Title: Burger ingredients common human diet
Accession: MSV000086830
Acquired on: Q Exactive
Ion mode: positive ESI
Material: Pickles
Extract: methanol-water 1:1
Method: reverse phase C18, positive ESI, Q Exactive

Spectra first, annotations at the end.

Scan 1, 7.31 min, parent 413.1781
strong (>30%): 413.1785 [C18H30NaO9+ precursor] 227.0892 [C9H16NaO5+ loss of C9H14O4]
medium (5-30%): 267.1205 [C12H20NaO5+ loss of C6H10O4] 187.0965 [C9H15O4+] 111.0442 [C6H7O2+] 245.1388 [C12H21O5+ loss of C6H9NaO4]
weak (<5%): 209.0789 [C9H14NaO4+] 101.0596 [C5H9O2+] 169.0472 [C6H10NaO4+] 129.0541 [C6H9O3+] 169.0857 [C9H13O3+] 108.8689
Scan 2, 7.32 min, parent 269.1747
strong (>30%): 81.0701 [C6H9+ loss of C9H16O4] 269.1751 [C15H25O4+ precursor] 67.0547 [C5H7+] 93.0700 [C7H9+ loss of C8H16O4] 107.0856 [C8H11+ loss of C7H14O4] 251.1643 [C15H23O3+ loss of H2O] 149.1331 [C11H17+ loss of C4H8O4] 159.1172 [C12H15+ loss of C3H10O4] 79.0545 [C6H7+ loss of C9H18O4] 121.1011 95.0858 [C7H11+ loss of C8H14O4]
medium (5-30%): 83.0859 [C6H11+ loss of C9H14O4] 69.0703 [C5H9+] 133.1013 177.1281 [C12H17O+ loss of C3H8O3] 195.1376 [C12H19O2+ loss of C3H6O2] 135.1170 97.0649 [C6H9O+ loss of C9H16O3]
Scan 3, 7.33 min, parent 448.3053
strong (>30%): 121.0650 [C8H9O+]
medium (5-30%): 276.1959 [C17H26NO2+ loss of C9H16O3] 136.0620 430.2977 448.3069 [C26H42NO5+ precursor] 156.1390 [C9H18NO+] 293.2124 [C18H29O3+ loss of C8H13NO2] 295.2282 [C18H31O3+ loss of C8H11NO2] 139.1120 [C9H15O+] 262.1798 [C16H24NO2+ loss of C10H18O3] 93.0701 [C7H9+] 125.0964 [C8H13O+] 164.1073 [C10H14NO+]
weak (<5%): 310.2406 136.0766 [C8H10NO+] 292.1906 138.0915 105.0699
Scan 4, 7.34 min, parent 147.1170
strong (>30%): 147.1170 [C11H15+ precursor] 105.0700 [C8H9+ loss of C3H6] 119.0857 [C9H11+ loss of C2H4]
medium (5-30%): 91.0544 [C7H7+ loss of C4H8] 67.0547 [C5H7+ loss of C6H8]
weak (<5%): 81.0702 [C6H9+ loss of C5H6] 79.0545 [C6H7+ loss of C5H8] 145.1013 93.0701 123.9646 55.0549 69.0703 117.0700
Scan 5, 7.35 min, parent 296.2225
strong (>30%): 135.0806 [C9H11O+ loss of C8H19NO2]
medium (5-30%): 153.0912 [C9H13O2+ loss of C8H17NO] 195.1018 [C11H15O3+ loss of C6H15N] 251.1644 [C15H23O3+ loss of C2H7N] 125.0962 [C8H13O+ loss of C9H17NO2] 233.1541 [C15H21O2+ loss of C2H9NO]
weak (<5%): 107.0857 [C8H11+ loss of C9H19NO3] 167.1069 177.0914 83.0494 81.0700 93.0702 79.0545 69.0339 237.0578 255.0683 67.0547 99.0807
Scan 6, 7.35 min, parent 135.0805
strong (>30%): 135.0806 [C9H11O+ precursor] 107.0857 [C8H11+ loss of CO]
medium (5-30%): 117.0700 [C9H9+ loss of H2O] 93.0700 [C7H9+ loss of C2H2O] 71.0295 91.0544 [C7H7+ loss of C2H4O] 115.0544 79.0545 [C6H7+ loss of C3H4O] 105.0700 [C8H9+ loss of CH2O] 109.0650 [C7H9O+ loss of C2H2]
weak (<5%): 80.0347 67.0546 [C5H7+ loss of C4H4O] 107.0493 [C7H7O+ loss of C2H4] 62.0243 119.0609 83.0381 100.0244 119.0862
Scan 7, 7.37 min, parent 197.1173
strong (>30%): 133.1013 109.1013 [C8H13+ loss of C3H4O3] 107.0857 [C8H11+ loss of C3H6O3] 105.0700 [C8H9+ loss of C3H8O3] 81.0702 [C6H9+ loss of C5H8O3] 67.0547 [C5H7+ loss of C6H10O3] 91.0544 [C7H7+ loss of C4H10O3]
medium (5-30%): 151.1120 [C10H15O+ loss of CH2O2] 55.0185 [C3H3O+ loss of C8H14O2] 93.0701 [C7H9+ loss of C4H8O3] 113.9638 197.1165 [C11H17O3+ precursor] 179.1073 [C11H15O2+ loss of H2O] 69.0704 [C5H9+ loss of C6H8O3] 123.1169 [C9H15+ loss of C2H2O3] 95.0857 [C7H11+ loss of C4H6O3] 161.1325 79.0546 [C6H7+ loss of C5H10O3]
Scan 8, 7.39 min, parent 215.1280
strong (>30%): 133.1013 151.1120 [C10H15O+ loss of CH2O2 + H2O] 109.1014 [C8H13+ loss of C3H6O4]
medium (5-30%): 107.0857 [C8H11+ loss of C3H8O4] 91.0544 [C7H7+ loss of C4H12O4] 81.0701 [C6H9+ loss of C5H10O4] 67.0547 [C5H7+ loss of C6H12O4] 105.0700 [C8H9+ loss of C3H10O4] 123.1170 [C9H15+ loss of C2H4O4] 93.0700 [C7H9+ loss of C4H10O4] 169.1224 [C10H17O2+ loss of CH2O2] 69.0703 [C5H9+ loss of C6H10O4]
weak (<5%): 83.0494 [C5H7O+ loss of C6H12O3] 55.0184 [C3H3O+ loss of C8H16O3] 127.0755 [C7H11O2+ loss of C4H8O2] 113.0598 [C6H9O2+ loss of C5H10O2] 99.0442 109.0650
Scan 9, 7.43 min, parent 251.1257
strong (>30%): 251.1256 [C12H20NaO4+ precursor]
medium (5-30%): 135.0806 [C9H11O+ loss of C3H9NaO3] 153.0912 [C9H13O2+ loss of C3H7NaO2] 83.0494 [C5H7O+ loss of C7H13NaO3] 125.0963 [C8H13O+ loss of C4H7NaO3] 233.1538 107.0855 [C8H11+ loss of C4H9NaO4] 195.1015 [C11H15O3+ loss of CH5NaO]
weak (<5%): 123.0801 [C8H11O+ loss of C4H9NaO3] 81.0700 [C6H9+ loss of C6H11NaO4] 93.0699 [C7H9+ loss of C5H11NaO4] 145.1014 [C11H13+ loss of CH7NaO4] 105.0701 [C8H9+ loss of C4H11NaO4] 131.0857 [C10H11+ loss of C2H9NaO4] 79.0546 [C6H7+ loss of C6H13NaO4] 121.1015 159.1169 [C12H15+ loss of H5NaO4] 95.0857 [C7H11+ loss of C5H9NaO4]
Scan 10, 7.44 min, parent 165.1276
strong (>30%): 165.1276 [C11H17O+ precursor] 147.1170 [C11H15+ loss of H2O] 121.1013 81.0702 [C6H9+ loss of C5H8O] 105.0700 [C8H9+ loss of C3H8O] 119.0857 [C9H11+ loss of C2H6O]
medium (5-30%): 93.0700 [C7H9+ loss of C4H8O] 107.0856 [C8H11+ loss of C3H6O] 91.0543 [C7H7+ loss of C4H10O] 67.0547 [C5H7+ loss of C6H10O] 95.0857 [C7H11+ loss of C4H6O] 79.0545 [C6H7+ loss of C5H10O] 123.1169 [C9H15+ loss of C2H2O] 109.0649 [C7H9O+ loss of C4H8] 97.0649 [C6H9O+ loss of C5H8] 83.0494 [C5H7O+ loss of C6H10]
weak (<5%): 57.0341 [C3H5O+ loss of C8H12] 123.0808
Scan 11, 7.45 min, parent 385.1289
strong (>30%): 137.0599 [C8H9O2+] 177.0549 [C10H9O3+]
medium (5-30%): 145.0287 [C9H5O2+] 219.0655 [C12H11O4+ loss of C9H10O3] 135.1170 207.0655 [C11H11O4+ loss of C10H10O3] 311.1842 293.1753 249.0761 [C13H13O5+ loss of C8H8O2] 339.1230 [C20H19O5+ loss of CH2O2] 215.0708 [C13H11O3+ loss of C8H10O4] 199.0390 [C12H7O3+ loss of C9H14O4]
weak (<5%): 151.0394 [C8H7O3+] 265.1808 385.1304 [C21H21O7+ precursor] 107.0854 113.0597 93.0701
Scan 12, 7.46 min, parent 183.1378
strong (>30%): 81.0701 [C6H9+ loss of C5H10O2] 147.1170 [C11H15+ loss of 2 H2O] 123.1169 [C9H15+ loss of C2H4O2] 113.9638 165.1277 [C11H17O+ loss of H2O] 121.1013 105.0701 [C8H9+ loss of C3H10O2] 69.0703 [C5H9+ loss of C6H10O2]
medium (5-30%): 119.0857 [C9H11+ loss of C2H8O2] 72.0812 118.9676 95.0857 [C7H11+ loss of C4H8O2] 67.0546 [C5H7+ loss of C6H12O2] 100.0759 107.0856 [C8H11+ loss of C3H8O2] 83.0858 [C6H11+ loss of C5H8O2] 55.0548 [C4H7+ loss of C7H12O2] 141.9836

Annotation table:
1 (413.1781): C18H30NaO9+; most likely C18H30O9 as [M+Na]+. No structure assigned.
2 (269.1747): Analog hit: FA 18:2;O3 | [M+H-H2O]+ | delta -42.0470 | -C3H6. Ion formula C15H25O4+. The formula is firmer than the structure.
3 (448.3053): Tentative composition C26H42NO5+.
4 (147.1170): Composition C11H15+; not identified further.
5 (296.2225): Tentative composition C17H30NO3+.
6 (135.0805): Composition C9H11O+; not identified further.
7 (197.1173): Composition C11H17O3+; not identified further.
8 (215.1280): C11H19O4+; most likely C11H18O4 as [M+H]+. No structure assigned.
9 (251.1257): Composition C12H20NaO4+; not identified further. Another ion of the same compound would help confirm this.
10 (165.1276): Composition C11H17O+; not identified further. Possibly formed in the source.
11 (385.1289): Composition C21H21O7+; not identified further.
12 (183.1378): Composition C11H19O2+; not identified further.
